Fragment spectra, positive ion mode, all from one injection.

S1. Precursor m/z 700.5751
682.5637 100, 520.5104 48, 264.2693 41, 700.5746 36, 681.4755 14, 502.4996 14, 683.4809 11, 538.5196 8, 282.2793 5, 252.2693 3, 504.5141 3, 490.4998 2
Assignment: [M+H]+ of HexCer 18:1;O2/16:0, C40H77NO8 (rule-based lipid annotation). Double-bond positions are not determined. RT = 6.1 min.
Peaks:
m/z 264.2693 C18H34N+
m/z 282.2793 C18H36NO+
m/z 502.4996 C34H64NO+
m/z 520.5104 C34H66NO2+
m/z 538.5196 C34H68NO3+
m/z 682.5637 C40H76NO7+ (loss of H2O)
m/z 700.5746 C40H78NO8+ (precursor)

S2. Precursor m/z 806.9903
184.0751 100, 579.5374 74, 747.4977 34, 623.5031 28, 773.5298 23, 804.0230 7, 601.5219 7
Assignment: No annotation. RT = 6.3 min

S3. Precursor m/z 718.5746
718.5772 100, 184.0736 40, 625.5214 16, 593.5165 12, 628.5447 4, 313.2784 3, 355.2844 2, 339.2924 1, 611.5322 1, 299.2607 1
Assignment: Level 3: PC O-32:1 | C40H80NO7P | [M+H]+. Only the total of carbons and double bonds is known. RT = 6.5 min.
Peaks:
m/z 184.0736 C5H15NO4P+
m/z 355.2844 C21H39O4+
m/z 625.5214 C34H74O7P+ (loss of C6H7N)
m/z 628.5447 C37H75NO4P+ (loss of C3H6O3)
m/z 718.5772 C40H81NO7P+ (precursor)

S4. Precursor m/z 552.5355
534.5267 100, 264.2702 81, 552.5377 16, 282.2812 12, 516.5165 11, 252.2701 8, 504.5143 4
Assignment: Level 3: Cer 18:1;O2/17:0 | C35H69NO3 | [M+H]+. Double-bond positions are not determined. RT = 7.1 min.
Peaks:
m/z 252.2701 C17H34N+
m/z 264.2702 C18H34N+
m/z 282.2812 C18H36NO+
m/z 516.5165 C35H66NO+ (loss of 2 H2O)
m/z 534.5267 C35H68NO2+ (loss of H2O)
m/z 552.5377 C35H70NO3+ (precursor)

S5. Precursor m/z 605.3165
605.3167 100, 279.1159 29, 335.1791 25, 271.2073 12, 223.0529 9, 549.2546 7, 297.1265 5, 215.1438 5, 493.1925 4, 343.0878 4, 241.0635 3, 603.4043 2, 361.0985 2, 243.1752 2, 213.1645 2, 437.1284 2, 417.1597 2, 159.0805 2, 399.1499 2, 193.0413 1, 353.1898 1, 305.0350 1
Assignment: C33H50O6P2, [M+H]+: Bis (2,4-di-tert-butylphenyl) pentaerythritol diphosphite or an isomer (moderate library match). CC(C)(C)c1ccc(OP2OCC3(CO2)COP(Oc2ccc(C(C)(C)C)cc2C(C)(C)C)OC3)c(C(C)(C)C)c1. RT = 7.2 min.
Peaks:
m/z 159.0805 C11H11O+
m/z 213.1645 C16H21+
m/z 215.1438 C15H19O+
m/z 223.0529 C11H12O3P+
m/z 243.1752 C17H23O+
m/z 271.2073 C19H27O+
m/z 279.1159 C15H20O3P+
m/z 335.1791 C19H28O3P+
m/z 605.3167 C33H51O6P2+ (precursor)

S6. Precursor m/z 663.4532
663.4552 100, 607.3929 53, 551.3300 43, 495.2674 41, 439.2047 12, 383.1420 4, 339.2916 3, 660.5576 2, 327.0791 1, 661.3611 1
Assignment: C42H63O4P, seen as [M+H]+. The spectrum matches Tris(2,4-di-tert-butylphenyl)phosphate, CC(C)(C)c1ccc(OP(=O)(Oc2ccc(C(C)(C)C)cc2C(C)(C)C)Oc2ccc(C(C)(C)C)cc2C(C)(C)C)c(C(C)(C)C)c1 (MSI level 2). Isomers are not excluded. Compound class: Organic phosphoric acids and derivatives. RT = 7.6 min.
Peaks:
m/z 383.1420 C22H24O4P+
m/z 439.2047 C26H32O4P+
m/z 495.2674 C30H40O4P+
m/z 551.3300 C34H48O4P+
m/z 607.3929 C38H56O4P+ (loss of C4H8)
m/z 663.4552 C42H64O4P+ (precursor)

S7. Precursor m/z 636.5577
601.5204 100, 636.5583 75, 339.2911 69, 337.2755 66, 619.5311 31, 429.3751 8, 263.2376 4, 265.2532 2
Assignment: diacylglycerol; DG 18:1_18:2; C39H70O5; [M+NH4]+. Chain lengths come from the fragments; sn-positions and double-bond positions are open. RT = 7.6 min.
Peaks:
m/z 337.2755 C21H37O3+
m/z 339.2911 C21H39O3+
m/z 601.5204 C39H69O4+ (loss of H2O + NH3)
m/z 619.5311 C39H71O5+ (loss of NH3)
m/z 636.5583 C39H74NO5+ (precursor)

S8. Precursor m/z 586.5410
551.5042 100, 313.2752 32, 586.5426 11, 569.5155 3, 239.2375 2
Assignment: Level 3: DG 16:0_16:0 | C35H68O5 | [M+NH4]+. RT = 7.9 min.
Peaks:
m/z 313.2752 C19H37O3+
m/z 551.5042 C35H67O4+ (loss of H2O + NH3)
m/z 586.5426 C35H72NO5+ (precursor)

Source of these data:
Organism: Mus musculus
Treatment: western diet (maternal)
Method: QTOF positive mode
Material: plasma
Time: 10.5 months of age
Title: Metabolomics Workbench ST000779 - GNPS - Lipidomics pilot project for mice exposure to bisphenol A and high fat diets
